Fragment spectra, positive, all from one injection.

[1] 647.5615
95.0855 100 C7H11+
109.1012 92 C8H13+
81.0699 69 C6H9+
135.1168 62
149.1325 57 C11H17+
107.0855 53 C8H11+
123.1168 51
121.1012 49
163.1481 42 C12H19+
153.1273 33 C10H17O+
127.1117 31
93.0699 28 C7H9+
147.1168 28
161.1325 28 C12H17+
What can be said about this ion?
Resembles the [M+H]+ spectrum of DG 36:2 (m/z 621.5453); the precursor differs by +C2H2. Ion C41H75O5+, neutral C41H74O5. The formula is firmer than the structure. RT = 7.3 min

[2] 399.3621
399.3618 100 C28H47O+ (precursor)
95.0856 87 C7H11+
109.1013 76 C8H13+
149.1326 63 C11H17+
201.1640 62 C15H21+ loss of C13H26O
81.0700 60 C6H9+
121.1013 55
123.1169 50
135.1169 48
107.0856 47 C8H11+
163.1482 46 C12H19+
177.1639 32 C13H21+
161.1326 28 C12H17+
147.1169 27
Which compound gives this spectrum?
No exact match. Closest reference: Allobetulin, CC1(C)CCC23CCC4(C)C(CCC5C6(C)CCC(O)C(C)(C)C6CCC54C)C2C1OC3 ([M+H-H2O]+ 425.3778), shifted by -26.0157 (-C2H2). Ion formula C28H47O+. The formula is firmer than the structure. RT = 7.4 min

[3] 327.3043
327.3043 100 C24H39+ (precursor)
149.1325 52 C11H17+ loss of C13H22
95.0855 51 C7H11+
81.0699 43 C6H9+
109.1012 43 C8H13+
123.1168 39
135.1168 28
121.1012 24
163.1481 24 C12H19+ loss of C12H20
203.1795 23 C15H23+ loss of C9H16
147.1168 20
177.1637 20 C13H21+ loss of C11H18
107.0855 19 C8H11+
161.1324 18 C12H17+ loss of C12H22
Annotation?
Ion formula C24H39+; adduct and structure open. RT = 8.1 min

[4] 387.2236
72.0808 100 C4H10N+
185.1285 91 C9H17N2O2+
213.1234 69 C10H17N2O3+ loss of C7H14N2O3
312.1917 49 C15H26N3O4+ loss of C2H5NO2
387.2237 19 C17H31N4O6+ (precursor)
86.0600 19 C4H8NO+
214.1073 16 C10H16NO4+ loss of C7H15N3O2
368.2583 7
170.1176 7 C9H16NO2+
313.1948 5
186.1321 5
214.1268 5
175.1077 5 C7H15N2O3+
173.1325 5 C13H17+
Which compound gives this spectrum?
Ion C17H31N4O6+, likely [M+H]+ of C17H30N4O6; structure open. Likely class: Polypeptides. RT = 7.3 min.
Candidates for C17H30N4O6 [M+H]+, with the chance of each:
  CC(C)C(NC(=O)C1CC(O)CN1)C(=O)NC(C(=O)NCC(=O)O)C(C)C (in silico): 0.20
  none of these: 0.80

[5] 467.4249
95.0855 100 C7H11+
467.4246 97 C33H55O+ (precursor)
109.1012 85 C8H13+
81.0699 70 C6H9+
149.1325 68 C11H17+
163.1481 65 C12H19+
121.1012 57
135.1169 57
123.1168 56
107.0855 44 C8H11+
177.1638 35 C13H21+
161.1324 34 C12H17+
137.1326 33 C10H17+
189.1638 32 C14H21+
Identity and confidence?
Ion formula C33H55O+; adduct and structure open. Likely class: Prenol lipids. RT = 7.3 min

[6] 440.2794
242.0813 100 C14H12NO3+ loss of C13H26O
216.0656 94 C12H10NO3+
422.2692 65 C27H36NO3+ loss of H2O
440.2800 48 C27H38NO4+ (precursor)
137.0598 40 C8H9O2+
123.1169 23
69.0700 21 C5H9+
310.1439 21 C19H20NO3+ loss of C8H18O
81.0700 21 C6H9+
95.0856 20 C7H11+
284.1281 18 C17H18NO3+ loss of C10H20O
109.1013 18 C8H13+
282.1127 18 C17H16NO3+ loss of C10H22O
423.2729 14
Best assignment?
Ion formula C27H38NO4+; adduct and structure open. Likely class: Prenol lipids. RT = 7.1 min

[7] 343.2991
343.2997 100 C24H39O+ (precursor)
95.0856 64 C7H11+
109.1013 54 C8H13+
121.1013 47
81.0700 40 C6H9+
149.1326 40 C11H17+ loss of C13H22O
163.1483 40 C12H19+ loss of C12H20O
325.2891 39 C24H37+ loss of H2O
161.1326 39 C12H17+ loss of C12H22O
107.0856 37 C8H11+
135.1170 36
175.1483 34 C13H19+ loss of C11H20O
147.1170 32
133.1013 28
What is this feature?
Ion formula C24H39O+; adduct and structure open. Likely class: Steroids and steroid derivatives. RT = 7.9 min

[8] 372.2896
372.2897 100 C24H38NO2+ (precursor)
81.0700 68 C6H9+
95.0856 66 C7H11+
121.1013 63
145.1013 63 C11H13+
93.0700 59 C7H9+
131.0856 55 C10H11+
159.1169 54 C12H15+
133.1013 52
105.0700 51 C8H9+
119.0856 48 C9H11+
62.0603 47 C2H8NO+
311.2369 45 C22H31O+ loss of C2H7NO
147.1169 45
Identity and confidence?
Lipid: NAE 22:6 (C24H37NO2, [M+H]+). The chain is known only by its carbons and double bonds. RT = 7.6 min

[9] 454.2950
256.0970 100 C15H14NO3+ loss of C13H26O
230.0813 65 C13H12NO3+
454.2953 45 C28H40NO4+ (precursor)
436.2845 40 C28H38NO3+ loss of H2O
123.1169 9
257.1003 9
296.1282 9 C18H18NO3+ loss of C10H22O
298.1438 9 C18H20NO3+ loss of C10H20O
324.1592 8 C20H22NO3+ loss of C8H18O
218.0813 8 C12H12NO3+
437.2881 8
95.0856 7 C7H11+
244.0970 7 C14H14NO3+
231.0846 5
Annotation?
Ion formula C28H40NO4+; adduct and structure open. Likely class: Prenol lipids. RT = 7.5 min

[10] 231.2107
231.2108 100 C17H27+ (precursor)
149.1326 23 C11H17+ loss of C6H10
161.1325 20 C12H17+ loss of C5H10
135.1169 19
121.1012 18
175.1483 17 C13H19+ loss of C4H8
95.0856 15 C7H11+ loss of C10H16
109.1013 15 C8H13+ loss of C9H14
123.1169 12
107.0856 11 C8H11+ loss of C9H16
81.0700 11 C6H9+ loss of C11H18
147.1169 9
133.1013 6
119.0856 6 C9H11+ loss of C8H16
Which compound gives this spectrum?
Ion formula C17H27+; adduct and structure open. RT = 7.0 min

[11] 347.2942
85.0648 100 C5H9O+
121.1013 98
95.0856 92 C7H11+
109.1013 92 C8H13+
135.1169 84
133.1013 61
81.0700 61 C6H9+
153.1275 59 C10H17O+ loss of C13H22O
189.1640 57 C14H21+ loss of C9H18O2
107.0856 52 C8H11+
93.0700 51 C7H9+
149.1326 49 C11H17+ loss of C12H22O2
329.2838 49 C23H37O+ loss of H2O
147.1169 46
Identity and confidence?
Ion formula C23H39O2+; adduct and structure open. RT = 7.9 min

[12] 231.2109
231.2108 100 C17H27+ (precursor)
135.1169 27
149.1326 20 C11H17+ loss of C6H10
121.1012 19
161.1325 18 C12H17+ loss of C5H10
175.1483 16 C13H19+ loss of C4H8
97.1013 14 C7H13+ loss of C10H14
109.1012 12 C8H13+ loss of C9H14
95.0855 12 C7H11+ loss of C10H16
107.0855 10 C8H11+ loss of C9H16
123.1169 10
81.0699 9 C6H9+ loss of C11H18
147.1170 8
191.0702 8
Best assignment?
Ion formula C17H27+; adduct and structure open. RT = 8.0 min

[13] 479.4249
479.4247 100 C34H55O+ (precursor)
95.0856 63 C7H11+
109.1012 48 C8H13+
121.1012 41
81.0699 38 C6H9+
149.1326 38 C11H17+
135.1169 33
107.0856 30 C8H11+
163.1482 29 C12H19+
123.1169 29
161.1325 26 C12H17+
173.1326 25 C13H17+
147.1169 24
175.1482 22 C13H19+
What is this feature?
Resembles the [M+H-2H2O]+ spectrum of Protopanaxadiol (CC(C)=CCCC(C)(O)C1CCC2(C)C1C(O)CC1C3(C)CCC(O)C(C)(C)C3CCC12C, m/z 425.3778); the precursor differs by +C4H6. That gives C34H55O+. The formula is firmer than the structure. RT = 7.9 min

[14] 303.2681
163.1482 100 C12H19+ loss of C9H16O
303.2682 85 C21H35O+ (precursor)
109.1013 65 C8H13+ loss of C13H22O
95.0856 64 C7H11+
107.0856 62 C8H11+ loss of C13H24O
121.1012 54
135.1169 54
127.1118 54 C8H15O+ loss of C13H20
217.1952 46 C16H25+ loss of C5H10O
81.0699 43 C6H9+
149.1325 41 C11H17+ loss of C10H18O
285.2575 33 C21H33+ loss of H2O
123.1169 27
71.0492 26 C4H7O+
Identity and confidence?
Ion formula C21H35O+; adduct and structure open. RT = 7.9 min

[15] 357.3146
357.3150 100 C25H41O+ (precursor)
109.1012 65 C8H13+
95.0855 63 C7H11+
217.1951 45 C16H25+ loss of C9H16O
81.0699 43 C6H9+
121.1012 42
149.1325 42 C11H17+
127.1118 40 C8H15O+
135.1168 40
161.1325 39 C12H17+ loss of C13H24O
107.0856 39 C8H11+
189.1638 32 C14H21+ loss of C11H20O
119.0856 32 C9H11+
123.1168 31
Annotation?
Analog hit: 24(S)-hydroxycholesterol | CC(C)C(O)CCC(C)C1CCC2C3CC=C4CC(O)CCC4(C)C3CCC12C | [M+H-H2O]+ | delta -28.0313 | -C2H4. Ion formula C25H41O+. RT = 7.0 min

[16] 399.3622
399.3619 100 C28H47O+ (precursor)
109.1012 85 C8H13+
95.0856 79 C7H11+
149.1325 60 C11H17+
123.1168 55
135.1169 54
81.0699 54 C6H9+
121.1012 46
163.1481 46 C12H19+
107.0856 34 C8H11+
177.1638 32 C13H21+
203.1795 29 C15H23+ loss of C13H24O
189.1639 29 C14H21+
231.2109 25 C17H27+ loss of C11H20O
What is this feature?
Ion C28H47O+, likely [M+H]+ of C28H46O; structure open. RT = 8.1 min

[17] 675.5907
95.0855 100 C7H11+
81.0699 91 C6H9+
109.1012 88 C8H13+
149.1325 66 C11H17+
121.1012 65
123.1168 57
135.1168 55
163.1481 50 C12H19+
107.0855 45 C8H11+
161.1324 32 C12H17+
137.1325 31 C10H17+
203.1794 29 C15H23+
93.0699 28 C7H9+
231.2108 28 C17H27+
Which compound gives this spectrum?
Ion C43H79O5+; neutral C43H78O5, RDBE 5; structure open. RT = 7.3 min

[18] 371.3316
371.3307 100 C26H43O+ (precursor)
109.1013 85 C8H13+
95.0856 79 C7H11+
149.1326 52 C11H17+
81.0699 50 C6H9+
135.1169 49
121.1012 49
107.0856 48 C8H11+
163.1482 47 C12H19+
161.1325 40 C12H17+
123.1169 40
175.1482 36 C13H19+ loss of C13H24O
127.1118 36 C8H15O+
203.1796 33 C15H23+ loss of C11H20O
What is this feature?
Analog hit: 24(S)-hydroxycholesterol | CC(C)C(O)CCC(C)C1CCC2C3CC=C4CC(O)CCC4(C)C3CCC12C | [M+H-H2O]+ | delta -14.0157 | -CH2. Ion formula C26H43O+. RT = 7.0 min

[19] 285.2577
285.2577 100 C21H33+ (precursor)
95.0856 23 C7H11+ loss of C14H22
175.1482 20 C13H19+ loss of C8H14
109.1013 19 C8H13+ loss of C13H20
81.0700 19 C6H9+
161.1325 17 C12H17+ loss of C9H16
189.1639 15 C14H21+ loss of C7H12
149.1326 15 C11H17+ loss of C10H16
121.1012 13
135.1169 13
107.0856 12 C8H11+ loss of C13H22
123.1169 12
203.1796 12 C15H23+ loss of C6H10
163.1482 12 C12H19+ loss of C9H14
Best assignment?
Ion formula C21H33+; adduct and structure open. RT = 7.4 min.
Candidates, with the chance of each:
  pregnanediol, CC(O)C1CCC2C3CCC4CC(O)CCC4(C)C3CCC12C as [M+H-2H2O]+: 0.30
  C=C1CCC(=CC=C2CCCC3(C)C(C)CCC23)CC1C as [M+H]+: 0.06
  bolasterone m, CC1CC2CC(O)CCC2(C)C2CCC3(C)C(CCC3(C)O)C12 as [M+H-2H2O]+: 0.03
  none of these: 0.61

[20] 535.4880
95.0856 100 C7H11+
109.1012 84 C8H13+
535.4883 81 C38H63O+ (precursor)
81.0700 72 C6H9+
149.1326 65 C11H17+
121.1012 57
123.1169 55
163.1481 55 C12H19+
135.1169 55
107.0856 43 C8H11+
161.1326 33 C12H17+
177.1639 31 C13H21+
203.1796 31 C15H23+
137.1326 30 C10H17+
What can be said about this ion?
The ion is best explained as C38H63O+. RT = 7.4 min

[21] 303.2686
163.1482 100 C12H19+ loss of C9H16O
303.2681 73 C21H35O+ (precursor)
107.0856 56 C8H11+ loss of C13H24O
109.1013 55 C8H13+ loss of C13H22O
95.0856 49 C7H11+
127.1118 48 C8H15O+ loss of C13H20
135.1169 46
217.1953 42 C16H25+ loss of C5H10O
121.1012 42
149.1326 41 C11H17+ loss of C10H18O
81.0700 39 C6H9+
285.2577 34 C21H33+ loss of H2O
123.1169 26
71.0492 24 C4H7O+
Annotation?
Ion formula C21H35O+; adduct and structure open. RT = 7.0 min

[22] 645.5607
95.0856 100 C7H11+
81.0699 92 C6H9+
109.1012 86 C8H13+
121.1012 64
135.1169 60
107.0856 58 C8H11+
149.1326 54 C11H17+
123.1168 50
645.5599 44 C45H73O2+ (precursor)
93.0699 41 C7H9+
147.1169 38
161.1325 37 C12H17+
119.0856 37 C9H11+
133.1013 35
Annotation?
The ion is best explained as C45H73O2+. RT = 7.5 min

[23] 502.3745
89.0598 100
133.0860 66
359.2065 53 C18H31O7+ loss of C9H21N
121.0648 44 C8H9O+
71.0856 43 C5H11+
165.0911 40 C10H13O2+
485.3471 38 C27H49O7+ loss of NH3
291.2318 30
85.1012 27 C6H13+
177.1124 21
57.0702 20 C4H9+
247.2058 20 C17H27O+
236.1493 18 C10H22NO5+
109.1013 18 C8H13+
Best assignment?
Ion formula C27H52NO7+; adduct and structure open. RT = 7.1 min

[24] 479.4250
479.4246 100 C34H55O+ (precursor)
109.1012 71 C8H13+
95.0855 70 C7H11+
121.1012 47
81.0699 46 C6H9+
135.1169 46
149.1325 44 C11H17+
173.1325 40 C13H17+
123.1168 37
107.0856 35 C8H11+
119.0856 34 C9H11+
147.1169 30
177.1638 29 C13H21+
127.1118 28
Identity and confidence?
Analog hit: Protopanaxadiol | CC(C)=CCCC(C)(O)C1CCC2(C)C1C(O)CC1C3(C)CCC(O)C(C)(C)C3CCC12C | [M+H-2H2O]+ | delta +54.0470 | +C4H6. That gives C34H55O+. Treat the relationship as a lead only. RT = 7.0 min

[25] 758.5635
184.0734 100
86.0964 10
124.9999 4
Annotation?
Not annotated. RT = 7.3 min

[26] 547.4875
547.4875 100 C39H63O+ (precursor)
109.1012 95 C8H13+
95.0855 91 C7H11+
121.1012 59
135.1168 58
81.0699 55 C6H9+
149.1325 55 C11H17+
123.1168 48
173.1325 46 C13H17+
107.0855 44 C8H11+
119.0855 39 C9H11+
159.1168 34 C12H15+
175.1481 34 C13H19+
163.1481 33 C12H19+
Annotation?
The ion is best explained as C39H63O+. RT = 8.1 min

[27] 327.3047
327.3044 100 C24H39+ (precursor)
95.0856 48 C7H11+
109.1013 40 C8H13+
149.1326 39 C11H17+ loss of C13H22
81.0699 38 C6H9+
123.1169 30
135.1169 26
121.1012 25
163.1481 23 C12H19+ loss of C12H20
203.1796 20 C15H23+ loss of C9H16
107.0856 19 C8H11+
217.1952 17 C16H25+ loss of C8H14
147.1169 17
161.1325 16 C12H17+ loss of C12H22
Which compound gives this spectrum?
Ion formula C24H39+; adduct and structure open. RT = 7.0 min

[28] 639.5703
109.1013 100 C8H13+
95.0856 98 C7H11+
81.0700 69 C6H9+
135.1170 66
123.1169 63
149.1326 61 C11H17+
121.1013 57
163.1483 51 C12H19+
107.0856 42 C8H11+
127.1118 40 C8H15O+
621.5595 40 C43H73O2+ loss of H2O
153.1274 32 C10H17O+
147.1169 30
177.1639 29 C13H21+
Identity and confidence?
Best formula C43H74O3 as [M+H]+; not identified further. RT = 7.8 min

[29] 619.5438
95.0856 100 C7H11+
109.1013 99 C8H13+
121.1013 83
135.1169 73
81.0700 68 C6H9+
149.1326 62 C11H17+
107.0856 57 C8H11+
123.1169 54
163.1482 47 C12H19+
161.1326 43 C12H17+
133.1013 41
93.0700 39 C7H9+
147.1169 39
175.1483 36 C13H19+
What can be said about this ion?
The ion is best explained as C43H71O2+. RT = 7.9 min

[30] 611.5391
95.0856 100 C7H11+
109.1013 95 C8H13+
81.0700 69 C6H9+
135.1169 65
149.1326 61 C11H17+
121.1013 50
123.1169 48
107.0856 48 C8H11+
163.1482 45 C12H19+
153.1275 36 C10H17O+
127.1118 32 C8H15O+
85.0648 29 C5H9O+
93.0700 28 C7H9+
147.1169 28
What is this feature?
Level 4: C41H70O3 | [M+H]+. RT = 7.2 min

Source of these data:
Sample origin: Alternaria
Instrument: Q Exactive
Sample: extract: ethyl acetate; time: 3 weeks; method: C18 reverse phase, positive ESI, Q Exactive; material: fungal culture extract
Project: Chemical and Genetic Fungal Diversity
